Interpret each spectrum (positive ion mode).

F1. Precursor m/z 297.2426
S [over 20%]: m/z 81.0701 [C6H9+] 83.0857 [C6H11+] 93.0699 [C7H9+] 95.0856 [C7H11+] 107.0855 [C8H11+ (loss of C10H22O3)] 109.1013 [C8H13+ (loss of C10H20O3)] 121.1012 [C9H13+ (loss of C9H20O3)] 123.1168 [C9H15+ (loss of C9H18O3)] 135.1168 [C10H15+ (loss of C8H18O3)] 261.2217 [C18H29O+ (loss of 2 H2O)] 279.2321 [C18H31O2+ (loss of H2O)]
M [5 to 20%]: m/z 79.0544 [C6H7+] 97.1014 [C7H13+] 111.0806 [C7H11O+ (loss of C11H22O2)] 133.1008 [C10H13+ (loss of C8H20O3)] 149.1324 [C11H17+ (loss of C7H16O3)] 161.1328 [C12H17+ (loss of C6H16O3)] 297.2422 [C18H33O3+ precursor]
-> Ion formula C18H33O3+; adduct and structure open. Estimated probability 1.00. RT 582 s.

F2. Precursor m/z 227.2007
S [over 20%]: m/z 81.0701 [C6H9+ (loss of C8H18O2)] 83.0857 [C6H11+ (loss of C8H16O2)] 95.0856 [C7H11+ (loss of C7H16O2)] 107.0856 [C8H11+ (loss of C6H16O2)] 109.1013 [C8H13+ (loss of C6H14O2)] 121.1012 [C9H13+ (loss of C5H14O2)] 123.1169 [C9H15+ (loss of C5H12O2)] 135.1169 149.1326 [C11H17+ (loss of C3H10O2)] 151.1482 [C11H19+ (loss of C3H8O2)] 191.1795 [C14H23+ (loss of 2 H2O)]
M [5 to 20%]: m/z 85.0649 [C5H9O+ (loss of C9H18O)] 93.0700 [C7H9+ (loss of C7H18O2)] 97.1013 [C7H13+ (loss of C7H14O2)] 99.0805 [C6H11O+ (loss of C8H16O)] 127.1117 [C8H15O+ (loss of C6H12O)] 153.1275 [C10H17O+ (loss of C4H10O)] 227.2007 [C14H27O2+ precursor]
-> Ion formula C14H27O2+; adduct and structure open. Estimated probability 1.00. RT 584 s.

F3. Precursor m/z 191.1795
S [over 20%]: m/z 83.0857 [C6H11+ (loss of C8H12)] 95.0856 [C7H11+ (loss of C7H12)] 107.0857 [C8H11+ (loss of C6H12)] 109.1013 [C8H13+ (loss of C6H10)] 121.1013 [C9H13+ (loss of C5H10)] 135.1169 [C10H15+ (loss of C4H8)] 191.1795 [C14H23+ precursor]
M [5 to 20%]: m/z 81.0700 [C6H9+ (loss of C8H14)] 93.0700 [C7H9+ (loss of C7H14)] 97.1012 [C7H13+ (loss of C7H10)] 105.0698 [C8H9+ (loss of C6H14)] 140.0295 145.1012 149.1327 [C11H17+ (loss of C3H6)] 150.0267
W [up to 5%]: m/z 105.9629 123.1166 [C9H15+ (loss of C5H8)] 149.0236
-> Ion formula C14H23+; adduct and structure open. Estimated probability 1.00. RT 584 s.

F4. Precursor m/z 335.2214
S [over 20%]: m/z 95.0856 [C7H11+] 253.1954 [C19H25+ (loss of CH6O4)] 271.2059 [C19H27O+ (loss of CH2O2 + H2O)] 299.2005 [C20H27O2+ (loss of 2 H2O)] 317.2113 [C20H29O3+ (loss of H2O)] 335.2208 [C20H31O4+ precursor]
M [5 to 20%]: m/z 107.0856 [C8H11+] 109.1015 [C8H13+] 111.1170 [C8H15+] 133.1013 [C10H13+] 159.1173 [C12H15+ (loss of C8H16O4)] 173.1328 [C13H17+ (loss of C7H14O4)] 183.1169 [C14H15+ (loss of C6H16O4)] 189.1638 [C14H21+ (loss of C6H10O4)] 229.1954 [C17H25+ (loss of C3H6O4)] 239.1272 [C13H19O4+ (loss of C7H12)] 247.2067 [C17H27O+ (loss of C3H4O3)] 289.2163 [C19H29O2+ (loss of CH2O2)]
-> Ion formula C20H31O4+; adduct and structure open. Estimated probability 1.00. RT 587 s.
Candidates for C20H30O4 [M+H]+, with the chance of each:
- CC1(C)CCCC2(C)C1CCC13C(O)OC4OC(=O)C(CCC21)C43, p=6%
- CC(C)(O)C(=O)CC12CCC3C(C)(C)CCCC3(C)C1=CC(=O)O2, p=4%
- C=CC1(C)CC(O)C2(CCC3C(C)(C(=O)O)CCCC3(C)C2=O)C1, p=4%
- CC1(C)CCCC2(C)C1CC(=O)C1(C)C(=O)C(CC(=O)O)CCC12, p=4%
- something else, p=82%

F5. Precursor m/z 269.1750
S [over 20%]: m/z 109.1013 [C8H13+ (loss of C7H12O4)] 195.1382 [C12H19O2+ (loss of C3H6O2)]
M [5 to 20%]: m/z 95.0856 [C7H11+ (loss of C8H14O4)] 135.0806 [C9H11O+ (loss of C6H14O3)] 137.0963 [C9H13O+ (loss of C6H12O3)] 139.0755 [C8H11O2+ (loss of C7H14O2)] 149.1327 [C11H17+ (loss of C4H8O4)] 151.1483 [C11H19+ (loss of C4H6O4)] 167.1432 [C11H19O+ (loss of C4H6O3)] 175.1483 [C13H19+ (loss of C2H6O4)] 191.1432 [C13H19O+ (loss of C2H6O3)] 193.1590 [C13H21O+ (loss of C2H4O3)] 269.1753 [C15H25O4+ precursor]
W [up to 5%]: m/z 107.0858 [C8H11+ (loss of C7H14O4)] 111.0806 125.0963 [C8H13O+ (loss of C7H12O3)] 237.1492 [C14H21O3+ (loss of CH4O)] 251.2011
-> C15H25O4+; most likely C15H24O4 as [M+H]+. No structure assigned. Estimated probability 0.91. RT 589 s.

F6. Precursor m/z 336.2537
S [over 20%]: m/z 93.0700 [C7H9+] 133.1014 [C10H13+] 151.1120 [C10H15O+ (loss of C10H19NO2)]
M [5 to 20%]: m/z 105.0702 [C8H9+] 107.0857 [C8H11+] 109.1015 [C8H13+] 131.0862 [C10H11+] 185.1330 225.1638 [C17H21+ (loss of C3H13NO3)] 243.1746 [C17H23O+ (loss of C3H11NO2)]
W [up to 5%]: m/z 81.0701 [C6H9+] 91.0546 [C7H7+] 95.0857 [C7H11+] 121.1015 [C9H13+] 145.1016 147.1170 157.1012 301.2161
-> Ion formula C20H34NO3+; adduct and structure open. Estimated probability 1.00. RT 590 s.

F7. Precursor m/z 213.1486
S [over 20%]: m/z 111.0442 [C6H7O2+ (loss of C6H14O)] 125.0598 [C7H9O2+ (loss of C5H12O)] 135.1169 [C10H15+ (loss of C2H6O3)] 145.1014 [C11H13+ (loss of CH8O3)] 163.1119 [C11H15O+ (loss of CH6O2)] 181.1225 [C11H17O2+ (loss of CH4O)]
M [5 to 20%]: m/z 83.0493 [C5H7O+ (loss of C7H14O2)] 93.0700 [C7H9+ (loss of C5H12O3)] 95.0857 [C7H11+ (loss of C5H10O3)] 107.0856 [C8H11+ (loss of C4H10O3)] 109.1013 [C8H13+ (loss of C4H8O3)] 121.1014 [C9H13+ (loss of C3H8O3)] 135.0806 [C9H11O+ (loss of C3H10O2)] 153.1275 [C10H17O+ (loss of C2H4O2)] 195.1381 [C12H19O2+ (loss of H2O)]
W [up to 5%]: m/z 85.0649 [C5H9O+ (loss of C7H12O2)] 111.0806 [C7H11O+ (loss of C5H10O2)] 139.0756 [C8H11O2+ (loss of C4H10O)]
-> C12H21O3+; most likely C12H20O3 as [M+H]+. No structure assigned. Estimated probability 0.95. RT 592 s.

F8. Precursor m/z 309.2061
S [over 20%]: m/z 115.0391 [C5H7O3+ (loss of C13H22O)] 123.0805 [C8H11O+ (loss of C10H18O3)] 133.1013 [C10H13+ (loss of C8H16O4)] 137.0599 [C8H9O2+ (loss of C10H20O2)] 165.0549 [C9H9O3+ (loss of C9H20O)] 175.1121 [C12H15O+ (loss of C6H14O3)] 179.1068 [C11H15O2+ (loss of C7H14O2)] 193.1225 [C12H17O2+ (loss of C6H12O2)] 221.1175 [C13H17O3+ (loss of C5H12O)] 249.1854 [C16H25O2+ (loss of C2H4O2)] 253.1439 [C14H21O4+ (loss of C4H8)] 281.2114 [C17H29O3+ (loss of CO)]
M [5 to 20%]: m/z 83.0858 [C6H11+] 119.0857 [C9H11+ (loss of C9H18O4)] 121.1012 [C9H13+ (loss of C9H16O4)] 147.1168 [C11H15+ (loss of C7H14O4)] 197.0811 [C10H13O4+ (loss of C8H16)] 309.2054 [C18H29O4+ precursor]
-> Ion formula C18H29O4+; adduct and structure open. Estimated probability 1.00. RT 593 s.

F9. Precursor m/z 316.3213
S [over 20%]: m/z 106.0864 316.3216 [C19H42NO2+ precursor]
M [5 to 20%]: m/z 88.0758
W [up to 5%]: m/z 85.1014 [C6H13+] 87.0436 107.0855 113.0597 121.1012 123.1171 127.0758 141.1274 279.1869 284.1633 298.3120
-> Ion formula C19H42NO2+; adduct and structure open. Estimated probability 1.00. RT 595 s.

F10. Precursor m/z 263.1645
S [over 20%]: m/z 105.0337 [C7H5O+ (loss of C9H18O2)] 193.0862 [C11H13O3+ (loss of C5H10)] 263.1646 [C16H23O3+ precursor]
M [5 to 20%]: m/z 121.1012 [C9H13+ (loss of C7H10O3)] 133.0647 [C9H9O+ (loss of C7H14O2)] 161.0961 [C11H13O+ (loss of C5H10O2)] 175.1121 [C12H15O+ (loss of C4H8O2)] 177.0916 [C11H13O2+ (loss of C5H10O)] 189.0912 [C12H13O2+ (loss of C4H10O)] 203.1434 [C14H19O+ (loss of C2H4O2)] 207.1018 [C12H15O3+ (loss of C4H8)] 227.1436 [C16H19O+ (loss of 2 H2O)] 245.1539 [C16H21O2+ (loss of H2O)]
W [up to 5%]: m/z 119.0858 [C9H11+ (loss of C7H12O3)] 121.0650 [C8H9O+ (loss of C8H14O2)] 147.0807 [C10H11O+ (loss of C6H12O2)] 175.0754 [C11H11O2+ (loss of C5H12O)] 217.1591 [C15H21O+ (loss of CH2O2)]
-> Ion formula C16H23O3+; adduct and structure open. Estimated probability 1.00. RT 596 s.

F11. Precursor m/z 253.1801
S [over 20%]: m/z 141.0548 [C7H9O3+ (loss of C8H16)] 179.1069 [C11H15O2+ (loss of C4H10O)] 197.1175 [C11H17O3+ (loss of C4H8)] 253.1799 [C15H25O3+ precursor]
M [5 to 20%]: m/z 97.0287 [C5H5O2+ (loss of C10H20O)] 109.1012 [C8H13+ (loss of C7H12O3)] 123.0439 [C7H7O2+ (loss of C8H18O)]
W [up to 5%]: m/z 95.0492 95.0857 99.0441 107.0858 121.1012 123.0807 123.1169 137.0963 [C9H13O+ (loss of C6H12O2)] 151.1121 [C10H15O+ (loss of C5H10O2)] 197.0805 235.1333
-> C15H25O3+; most likely C15H24O3 as [M+H]+. No structure assigned. Estimated probability 0.95. RT 598 s.

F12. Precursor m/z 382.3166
S [over 20%]: m/z 89.0598 [C4H9O2+] 133.0862 [C6H13O3+] 239.1496 [C10H23O6+ (loss of C9H21N)] 365.2909 [C19H41O6+ (loss of NH3)]
M [5 to 20%]: m/z 85.1014 [C6H13+] 162.0913 177.1121 [C8H17O4+] 215.2003 333.3099 338.1762
W [up to 5%]: m/z 107.0705 [C4H11O3+] 199.9430
-> C19H44NO6+; most likely C19H40O6 as [M+NH4]+. No structure assigned. Estimated probability 0.98. RT 603 s.
Candidates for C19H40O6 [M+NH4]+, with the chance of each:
- 3,6,9,12,15-Pentaoxatetracosan-1-ol, CCCCCCCCCOCCOCCOCCOCCOCCO, p=30%
- CC(C)CCCCCCOCCOCCOCCOCCOCCO, p=5%
- CCCCCC(C)CCOCCOCCOCCOCCOCCO, p=3%
- something else, p=62%

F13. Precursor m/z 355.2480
S [over 20%]: m/z 83.0494 [C5H7O+] 101.0599 [C5H9O2+] 111.0442 [C6H7O2+] 129.0548 [C6H9O3+] 147.0654 [C6H11O4+] 191.1796 [C14H23+ (loss of C6H12O5)] 209.1902 [C14H25O+ (loss of C6H10O4)]
M [5 to 20%]: m/z 81.0701 [C6H9+] 83.0858 [C6H11+] 95.0856 [C7H11+] 97.0651 [C6H9O+] 97.1014 [C7H13+] 107.0858 [C8H11+] 109.1013 [C8H13+] 121.1014 [C9H13+] 135.1170 [C10H15+] 149.1326 [C11H17+] 227.2011 [C14H27O2+ (loss of C6H8O3)]
-> Ion formula C20H35O5+; adduct and structure open. Estimated probability 0.98. RT 607 s.

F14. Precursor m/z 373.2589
S [over 20%]: m/z 83.0494 [C5H7O+] 101.0599 [C5H9O2+] 111.0442 [C6H7O2+] 129.0547 [C6H9O3+] 147.0654 [C6H11O4+] 191.1797 [C14H23+ (loss of C6H14O6)] 209.1903 [C14H25O+ (loss of C6H12O5)] 227.2009 [C14H27O2+ (loss of C6H10O4)]
M [5 to 20%]: m/z 81.0702 [C6H9+] 83.0858 [C6H11+] 95.0857 [C7H11+] 97.1014 [C7H13+] 107.0856 [C8H11+] 109.1013 [C8H13+] 121.1014 [C9H13+] 135.1171 [C10H15+] 149.1328 [C11H17+] 337.2373 [C20H33O4+ (loss of 2 H2O)]
-> C20H37O6+; most likely C20H36O6 as [M+H]+. No structure assigned. Estimated probability 0.98. RT 608 s.

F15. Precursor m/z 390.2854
S [over 20%]: m/z 101.0599 [C5H9O2+] 111.0442 [C6H7O2+] 129.0548 [C6H9O3+] 147.0655 [C6H11O4+] 191.1798 [C14H23+ (loss of C6H17NO6)] 209.1902 [C14H25O+ (loss of C6H15NO5)] 227.2009 [C14H27O2+ (loss of C6H13NO4)] 355.2497 [C20H35O5+ (loss of H2O + NH3)]
M [5 to 20%]: m/z 81.0702 [C6H9+] 83.0495 [C5H7O+] 95.0857 [C7H11+] 109.1014 [C8H13+] 111.0809 [C7H11O+] 121.1016 [C9H13+] 125.0964 [C8H13O+] 135.1171 [C10H15+] 139.1114 [C9H15O+] 337.2374 [C20H33O4+ (loss of 2 H2O + NH3)]
-> C20H40NO6+; most likely C20H36O6 as [M+NH4]+. No structure assigned. Estimated probability 0.98. RT 608 s.

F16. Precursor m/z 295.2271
S [over 20%]: m/z 109.1013 [C8H13+ (loss of C10H18O3)] 149.1327 [C11H17+ (loss of C7H14O3)] 277.2165 [C18H29O2+ (loss of H2O)] 295.2273 [C18H31O3+ precursor]
M [5 to 20%]: m/z 81.0701 [C6H9+] 83.0858 [C6H11+] 93.0700 [C7H9+] 95.0858 [C7H11+] 107.0858 [C8H11+ (loss of C10H20O3)] 121.1013 [C9H13+ (loss of C9H18O3)] 123.0808 [C8H11O+ (loss of C10H20O2)] 123.1169 [C9H15+ (loss of C9H16O3)] 133.1015 [C10H13+ (loss of C8H18O3)] 135.1168 [C10H15+ (loss of C8H16O3)] 137.0960 [C9H13O+ (loss of C9H18O2)] 147.1174 [C11H15+ (loss of C7H16O3)] 201.1637 [C15H21+ (loss of C3H10O3)] 219.1743 [C15H23O+ (loss of C3H8O2)]
-> Ion formula C18H31O3+; adduct and structure open. Estimated probability 1.00. RT 609 s.

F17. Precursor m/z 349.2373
S [over 20%]: m/z 243.1385 285.2216 [C20H29O+ (loss of CH2O2 + H2O)] 313.2164 [C21H29O2+ (loss of 2 H2O)] 331.2267 [C21H31O3+ (loss of H2O)] 349.2357 [C21H33O4+ precursor]
M [5 to 20%]: m/z 131.0857 [C10H11+] 143.0855 [C11H11+] 155.0854 [C12H11+ (loss of C9H22O4)] 157.1017 [C12H13+ (loss of C9H20O4)] 187.1479 [C14H19+ (loss of C7H14O4)] 197.1325 211.1484 239.1436 257.1544 261.1483 [C16H21O3+ (loss of C5H12O)] 267.2106 [C20H27+ (loss of CH6O4)] 275.1641 [C17H23O3+ (loss of C4H10O)] 295.2054 [C21H27O+ (loss of 3 H2O)]
-> Ion formula C21H33O4+; adduct and structure open. Estimated probability 1.00. RT 609 s.

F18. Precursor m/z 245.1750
S [over 20%]: m/z 107.0858 [C8H11+ (loss of C5H14O4)] 135.1170 [C10H15+ (loss of C3H10O4)] 153.1277 [C10H17O+ (loss of C3H8O3)] 163.1121 [C11H15O+ (loss of C2H10O3)] 231.1595 [C12H23O4+ (loss of CH2)]
M [5 to 20%]: m/z 79.0546 [C6H7+ (loss of C7H18O4)] 81.0701 [C6H9+ (loss of C7H16O4)] 83.0859 [C6H11+ (loss of C7H14O4)] 93.0701 [C7H9+ (loss of C6H16O4)] 95.0857 [C7H11+ (loss of C6H14O4)] 97.0651 [C6H9O+ (loss of C7H16O3)] 109.1015 [C8H13+ (loss of C5H12O4)] 111.0805 [C7H11O+ (loss of C6H14O3)] 111.1172 [C8H15+ (loss of C5H10O4)] 121.1013 [C9H13+ (loss of C4H12O4)] 145.1010 [C11H13+ (loss of C2H12O4)] 181.1223 [C11H17O2+ (loss of C2H8O2)] 185.1534 [C11H21O2+ (loss of C2H4O2)]
-> C13H25O4+; most likely C13H24O4 as [M+H]+. No structure assigned. Estimated probability 0.99. RT 611 s.
Candidates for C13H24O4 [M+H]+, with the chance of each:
- Dimethyl undecanedioate, COC(=O)CCCCCCCCCC(=O)OC, p=14%
- 12-methoxy-12-oxododecanoic acid, COC(=O)CCCCCCCCCCC(=O)O, p=4%
- something else, p=82%

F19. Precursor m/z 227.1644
S [over 20%]: m/z 90.9768 95.0857 [C7H11+ (loss of C6H12O3)] 111.0442 [C6H7O2+ (loss of C7H16O)] 125.0599 [C7H9O2+ (loss of C6H14O)] 135.1170 [C10H15+ (loss of C3H8O3)] 145.1014 [C11H13+ (loss of C2H10O3)] 163.1120 [C11H15O+ (loss of C2H8O2)] 181.1225 [C11H17O2+ (loss of C2H6O)]
M [5 to 20%]: m/z 81.0701 [C6H9+ (loss of C7H14O3)] 85.0649 [C5H9O+ (loss of C8H14O2)] 93.0700 [C7H9+ (loss of C6H14O3)] 107.0858 [C8H11+ (loss of C5H12O3)] 109.1012 [C8H13+ (loss of C5H10O3)] 121.1013 [C9H13+ (loss of C4H10O3)] 123.0807 [C8H11O+ (loss of C5H12O2)] 135.0807 151.1485 [C11H19+ (loss of C2H4O3)] 153.1278 [C10H17O+ (loss of C3H6O2)]
-> Ion formula C13H23O3+; adduct and structure open. Estimated probability 0.99. RT 612 s.

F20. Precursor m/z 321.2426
S [over 20%]: m/z 107.0857 [C8H11+] 109.1013 [C8H13+] 121.1013 [C9H13+] 123.1169 [C9H15+ (loss of C11H18O3)] 149.1327 [C11H17+ (loss of C9H16O3)] 257.2268 [C19H29+ (loss of CH2O2 + H2O)] 285.2215 [C20H29O+ (loss of 2 H2O)] 303.2321 [C20H31O2+ (loss of H2O)] 321.2401 [C20H33O3+ precursor]
M [5 to 20%]: m/z 81.0701 [C6H9+] 93.0699 [C7H9+] 95.0856 [C7H11+] 135.1169 [C10H15+ (loss of C10H18O3)] 147.1169 [C11H15+ (loss of C9H18O3)] 159.1170 [C12H15+ (loss of C8H18O3)] 187.1482 [C14H19+ (loss of C6H14O3)] 201.1640 [C15H21+ (loss of C5H12O3)] 275.2368 [C19H31O+ (loss of CH2O2)]
-> Ion formula C20H33O3+; adduct and structure open. Estimated probability 1.00. RT 615 s.

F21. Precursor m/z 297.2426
S [over 20%]: m/z 95.0856 [C7H11+] 109.1013 [C8H13+ (loss of C10H20O3)] 121.1013 [C9H13+ (loss of C9H20O3)] 123.1169 [C9H15+ (loss of C9H18O3)] 137.0963 [C9H13O+ (loss of C9H20O2)] 149.1327 [C11H17+ (loss of C7H16O3)] 233.2268 [C17H29+ (loss of CH2O2 + H2O)] 261.2215 [C18H29O+ (loss of 2 H2O)] 279.2322 [C18H31O2+ (loss of H2O)]
M [5 to 20%]: m/z 81.0702 [C6H9+] 107.0856 [C8H11+ (loss of C10H22O3)] 111.0805 [C7H11O+ (loss of C11H22O2)] 111.1169 [C8H15+ (loss of C10H18O3)] 135.1170 [C10H15+ (loss of C8H18O3)] 137.1327 [C10H17+ (loss of C8H16O3)] 139.1118 [C9H15O+ (loss of C9H18O2)] 151.1484 [C11H19+ (loss of C7H14O3)] 203.1794 [C15H23+ (loss of C3H10O3)]
-> C18H33O3+; most likely C18H32O3 as [M+H]+. No structure assigned. Estimated probability 0.76. RT 617 s.

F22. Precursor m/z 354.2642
S [over 20%]: m/z 105.0701 [C8H9+] 119.0856 [C9H11+] 131.0857 [C10H11+] 133.1012 [C10H13+] 145.1014 [C11H13+] 151.1119 [C10H15O+] 159.1173 [C12H15+ (loss of C8H21NO4)] 261.1855 [C17H25O2+ (loss of C3H11NO2)] 269.1904 [C19H25O+ (loss of CH11NO3)] 287.2008 [C19H27O2+ (loss of CH9NO2)] 301.2171 [C20H29O2+ (loss of 2 H2O + NH3)]
M [5 to 20%]: m/z 93.0700 [C7H9+] 95.0858 [C7H11+] 109.1012 [C8H13+] 121.1014 [C9H13+] 143.0859 [C11H11+] 247.1696 319.2268 [C20H31O3+ (loss of H2O + NH3)]
-> C20H36NO4+; most likely C20H32O4 as [M+NH4]+. No structure assigned. Estimated probability 0.97. RT 617 s.

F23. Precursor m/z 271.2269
S [over 20%]: m/z 81.0701 [C6H9+ (loss of C10H22O3)] 83.0858 [C6H11+ (loss of C10H20O3)] 85.0650 [C5H9O+ (loss of C11H22O2)] 93.0698 [C7H9+ (loss of C9H22O3)] 95.0856 [C7H11+ (loss of C9H20O3)] 97.1012 [C7H13+ (loss of C9H18O3)] 99.0806 [C6H11O+ (loss of C10H20O2)] 109.1013 [C8H13+ (loss of C8H18O3)] 111.1171 [C8H15+ (loss of C8H16O3)] 121.1015 [C9H13+ (loss of C7H18O3)] 123.1170 [C9H15+ (loss of C7H16O3)] 133.1010 [C10H13+ (loss of C6H18O3)] 135.1173 [C10H15+ (loss of C6H16O3)] 137.1327 [C10H17+ (loss of C6H14O3)] 147.1172 [C11H15+ (loss of C5H16O3)] 161.1330 217.1952 [C16H25+ (loss of 3 H2O)] 271.2274 [C16H31O3+ precursor]
-> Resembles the [M+H]+ spectrum of 12-Hydroxy lauric acid (O=C(O)CCCCCCCCCCCO, m/z 217.1798); the precursor differs by +C4H6. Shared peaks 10, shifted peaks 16. Ion C16H31O3+, neutral C16H30O3. The formula is firmer than the structure. RT 620 s.

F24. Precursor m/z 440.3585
S [over 20%]: m/z 85.1014 [C6H13+] 89.0599 [C4H9O2+] 133.0860 [C6H13O3+]
M [5 to 20%]: m/z 177.1127 [C8H17O4+] 229.2162 [C14H29O2+] 283.1754 [C12H27O7+ (loss of C10H23N)] 423.3313 [C22H47O7+ (loss of NH3)]
W [up to 5%]: m/z 178.0520
-> C22H50NO7+; most likely C22H46O7 as [M+NH4]+. No structure assigned. Estimated probability 0.98. RT 623 s.
Candidates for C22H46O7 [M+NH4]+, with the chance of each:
- CCCCCCCCCCOCCOCCOCCOCCOCCOCCO, p=45%
- CC(C)CCCCCCCOCCOCCOCCOCCOCCOCCO, p=6%
- something else, p=49%

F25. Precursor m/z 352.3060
S [over 20%]: m/z 85.1013 [C6H13+] 89.0598 133.0861 195.1230 [C8H19O5+ (loss of C10H23N)] 335.2796 [C18H39O5+ (loss of NH3)]
M [5 to 20%]: m/z 107.0705 [C4H11O3+] 151.0969 [C6H15O4+] 177.1127
W [up to 5%]: m/z 83.0859 87.0442 87.9773 99.1172 130.0869 141.1640 173.9895 185.1904 229.2166 237.9818
-> C18H42NO5+; most likely C18H38O5 as [M+NH4]+. No structure assigned. Likely class: Organooxygen compounds. Estimated probability 0.99. RT 624 s.
Candidates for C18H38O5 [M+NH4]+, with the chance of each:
- 2-[2-[2-(2-decoxyethoxy)ethoxy]ethoxy]ethanol, CCCCCCCCCCOCCOCCOCCOCCO, p=37%
- 2-[2-[2-[2-(8-methylnonoxy)ethoxy]ethoxy]ethoxy]ethanol, CC(C)CCCCCCCOCCOCCOCCOCCO, p=5%
- something else, p=58%

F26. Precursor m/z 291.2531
S [over 20%]: m/z 85.1014 [C6H13+] 89.0598 151.0969 [C6H15O4+ (loss of C10H20)]
M [5 to 20%]: m/z 95.0859 [C7H11+ (loss of C9H24O4)] 107.0705 [C4H11O3+ (loss of C12H24O)] 133.0858
W [up to 5%]: m/z 81.0701 83.0859 93.1068 107.0861 109.1016 [C8H13+ (loss of C8H22O4)] 124.0753 157.1022 159.1173 177.0590 189.1267
-> Ion formula C16H35O4+; adduct and structure open. Estimated probability 1.00. RT 624 s.

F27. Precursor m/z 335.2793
S [over 20%]: m/z 89.0599 133.0861 195.1226 [C8H19O5+ (loss of C10H20)]
M [5 to 20%]: m/z 81.0703 [C6H9+] 85.1015 [C6H13+] 105.9745 107.0702 [C4H11O3+] 107.0855 [C8H11+] 123.0808 [C8H11O+] 173.1339 241.8593 253.1219 271.1348 317.1739
W [up to 5%]: m/z 97.1012 [C7H13+] 103.9992
-> C18H39O5+; most likely C18H38O5 as [M+H]+. No structure assigned. Estimated probability 0.95. RT 624 s.
Candidates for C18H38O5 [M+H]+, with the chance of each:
- 2-[2-[2-(2-decoxyethoxy)ethoxy]ethoxy]ethanol, CCCCCCCCCCOCCOCCOCCOCCO, p=30%
- 2-[2-[2-[2-(3-methylnonoxy)ethoxy]ethoxy]ethoxy]ethanol, CCCCCCC(C)CCOCCOCCOCCOCCO, p=7%
- 2-[2-[2-[2-(8-methylnonoxy)ethoxy]ethoxy]ethoxy]ethanol, CC(C)CCCCCCCOCCOCCOCCOCCO, p=6%
- 2-[2-[2-[2-(7-methylnonoxy)ethoxy]ethoxy]ethoxy]ethanol, CCC(C)CCCCCCOCCOCCOCCOCCO, p=3%
- something else, p=54%

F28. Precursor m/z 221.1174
S [over 20%]: m/z 137.0598 [C8H9O2+ (loss of C5H8O)] 161.0965 [C11H13O+ (loss of C2H4O2)] 165.0549 [C9H9O3+ (loss of C4H8)] 193.1222 [C12H17O2+ (loss of CO)] 221.1173 [C13H17O3+ precursor]
M [5 to 20%]: m/z 133.1014 [C10H13+ (loss of C3H4O3)] 151.0755 [C9H11O2+ (loss of C4H6O)] 151.1118 [C10H15O+ (loss of C3H2O2)] 165.0911 [C10H13O2+ (loss of C3H4O)] 175.1119 [C12H15O+ (loss of CH2O2)] 179.1065 [C11H15O2+ (loss of C2H2O)] 203.1067 [C13H15O2+ (loss of H2O)]
W [up to 5%]: m/z 95.0855 [C7H11+ (loss of C6H6O3)] 105.0703 [C8H9+ (loss of C5H8O3)] 109.1011 [C8H13+ (loss of C5H4O3)] 125.0600 [C7H9O2+ (loss of C6H8O)] 147.0808 [C10H11O+ (loss of C3H6O2)] 179.0930
-> C13H17O3+; most likely C13H16O3 as [M+H]+. No structure assigned. Estimated probability 0.79. RT 624 s.
Candidates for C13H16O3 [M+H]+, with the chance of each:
- CC(=O)C=CC12OC1(C)C=CC(=O)C2(C)C, p=15%
- 7-tert-butyl-1-oxaspiro[4.5]deca-6,9-diene-2,8-dione, CC(C)(C)C1=CC2(C=CC1=O)CCC(=O)O2, p=5%
- something else, p=80%

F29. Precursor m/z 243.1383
S [over 20%]: m/z 105.0700 [C8H9+ (loss of C8H10O2)] 165.0913 [C10H13O2+ (loss of C6H6)] 243.1384 [C16H19O2+ precursor]
M [5 to 20%]: m/z 151.0755 [C9H11O2+ (loss of C7H8)]
W [up to 5%]: m/z 79.0545 103.0544 135.0808 150.0677 152.0833
-> Ion formula C16H19O2+; adduct and structure open. Possibly formed in the source. Estimated probability 1.00. RT 625 s.

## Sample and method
Source given for the study: environmental samples
Acquired on: Q Exactive
Extract: solid phase extraction (PPL), methanol
Method: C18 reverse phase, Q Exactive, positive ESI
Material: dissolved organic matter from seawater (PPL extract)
Study: Lab ETNP 2017 and 2018
